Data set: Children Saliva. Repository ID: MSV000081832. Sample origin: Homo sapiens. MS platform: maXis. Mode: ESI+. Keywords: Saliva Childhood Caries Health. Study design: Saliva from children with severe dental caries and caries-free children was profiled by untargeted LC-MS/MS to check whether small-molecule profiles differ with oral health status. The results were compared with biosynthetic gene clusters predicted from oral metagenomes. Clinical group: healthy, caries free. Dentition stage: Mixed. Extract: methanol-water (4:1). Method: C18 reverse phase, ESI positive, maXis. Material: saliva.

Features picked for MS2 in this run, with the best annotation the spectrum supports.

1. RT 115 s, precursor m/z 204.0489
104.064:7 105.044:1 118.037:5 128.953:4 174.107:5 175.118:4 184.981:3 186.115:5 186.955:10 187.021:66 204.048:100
The ion is C8H11FNO2S+. Class: Benzene and substituted derivatives. Confidence 0.95.
Assigned peaks: 204.048: C8H11FNO2S+ (precursor); 187.021: C8H8FO2S+ loss of NH3

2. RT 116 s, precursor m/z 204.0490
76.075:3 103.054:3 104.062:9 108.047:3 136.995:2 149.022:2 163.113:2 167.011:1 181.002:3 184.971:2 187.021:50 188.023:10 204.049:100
The ion is C8H11FNO2S+. Confidence 0.96.
Assigned peaks: 204.049: C8H11FNO2S+ (precursor); 187.021: C8H8FO2S+ loss of NH3; 104.062: C8H8+•; 103.054: C8H7+ loss of H4FNO2S

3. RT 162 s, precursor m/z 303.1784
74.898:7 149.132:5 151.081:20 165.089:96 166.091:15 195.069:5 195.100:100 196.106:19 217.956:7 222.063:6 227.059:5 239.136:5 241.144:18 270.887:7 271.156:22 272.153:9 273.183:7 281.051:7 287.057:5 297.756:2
The ion is C11H23N6O4+. Confidence 0.90.
Assigned peaks: 195.100: C9H13N3O2+•; 165.089: C6H9N6+ loss of C5H14O4
